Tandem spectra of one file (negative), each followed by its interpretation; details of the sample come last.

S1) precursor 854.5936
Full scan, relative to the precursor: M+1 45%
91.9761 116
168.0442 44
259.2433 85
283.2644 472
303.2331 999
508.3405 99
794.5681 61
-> Lipid: PC 18:0_20:4 (C46H84NO8P, [M+HCOO]-). Chain lengths come from the fragments; sn-positions and double-bond positions are open. RT = 11.9 min Collision energy 27.5.
Assigned peaks: 794.5681 C45H81NO8P- (C2H4O2 lost); 508.3405 C25H51NO7P-; 303.2331 C20H31O2-; 283.2644 C18H35O2-; 259.2433 C19H31-; 168.0442 C4H11NO4P-

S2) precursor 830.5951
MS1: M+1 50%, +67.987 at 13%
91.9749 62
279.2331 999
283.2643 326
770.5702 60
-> phosphatidylcholine; PC 18:0_18:2; C44H84NO8P; [M+HCOO]-. Chain lengths come from the fragments; sn-positions and double-bond positions are open. RT = 12.1 min Collision energy 27.5.
Assigned peaks: 770.5702 C43H81NO8P- (C2H4O2 lost); 283.2643 C18H35O2-; 279.2331 C18H31O2-

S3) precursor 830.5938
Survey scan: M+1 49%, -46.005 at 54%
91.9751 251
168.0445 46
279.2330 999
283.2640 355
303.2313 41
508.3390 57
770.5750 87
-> PC 18:0_18:2, C44H84NO8P, [M+HCOO]-; phosphatidylcholine by its class-specific fragments. Chain lengths come from the fragments; sn-positions and double-bond positions are open. RT = 12.5 min Collision energy 27.5.
Assigned peaks: 770.5750 C43H81NO8P- (C2H4O2 lost); 508.3390 C25H51NO7P-; 283.2640 C18H35O2-; 279.2330 C18H31O2-; 168.0445 C4H11NO4P-

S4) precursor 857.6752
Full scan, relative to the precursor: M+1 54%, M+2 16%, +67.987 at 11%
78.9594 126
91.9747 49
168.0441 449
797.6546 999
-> Fragments are those of a sphingomyelin. Mass fits SM 42:2;O2, C47H93N2O6P, as [M+HCOO]-. Sum composition; the individual chains are not resolved. RT = 14.9 min Collision energy 27.5.
Assigned peaks: 797.6546 C46H90N2O6P- (C2H4O2 lost); 168.0441 C4H11NO4P-; 78.9594 O3P-

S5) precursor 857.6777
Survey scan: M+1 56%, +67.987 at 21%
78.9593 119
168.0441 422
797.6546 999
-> Level 3: SM 42:2;O2 | C47H93N2O6P | [M+HCOO]-. Sum composition; the individual chains are not resolved. RT = 15.6 min Collision energy 27.5.
Assigned peaks: 797.6546 C46H90N2O6P- (C2H4O2 lost); 168.0441 C4H11NO4P-; 78.9593 O3P-

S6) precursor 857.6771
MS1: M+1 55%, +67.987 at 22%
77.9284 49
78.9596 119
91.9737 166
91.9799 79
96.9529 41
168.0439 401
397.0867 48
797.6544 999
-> Lipid: SM 42:2;O2 (C47H93N2O6P, [M+HCOO]-). RT = 16.0 min Collision energy 27.5.
Assigned peaks: 797.6544 C46H90N2O6P- (C2H4O2 lost); 168.0439 C4H11NO4P-; 78.9596 O3P-

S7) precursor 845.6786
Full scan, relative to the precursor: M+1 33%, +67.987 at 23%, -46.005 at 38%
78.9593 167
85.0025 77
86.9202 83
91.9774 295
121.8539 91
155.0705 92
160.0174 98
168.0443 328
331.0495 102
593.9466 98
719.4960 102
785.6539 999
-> Fragments are those of a sphingomyelin. Mass fits SM 41:1;O2, C46H93N2O6P, as [M+HCOO]-. RT = 16.6 min Collision energy 27.5.
Assigned peaks: 785.6539 C45H90N2O6P- (C2H4O2 lost); 168.0443 C4H11NO4P-; 160.0174 C5H7NO3P-; 78.9593 O3P-

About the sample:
Organism or sample type: Mus musculus
MS platform: Thermo Q Exactive Orbitrap
Study design: Mice on different diets (control, high-fat diet, linoleic acid-enriched diet) were treated with dimethyl fumarate or vehicle in an EAE model of multiple sclerosis. Plasma lipidomics tests how diet changes the response to dimethyl fumarate.
Sample metadata: material: blood plasma; treatment: dimethyl fumarate; medium: high-fat diet; diet: HFD; sample source: Plasma
Study: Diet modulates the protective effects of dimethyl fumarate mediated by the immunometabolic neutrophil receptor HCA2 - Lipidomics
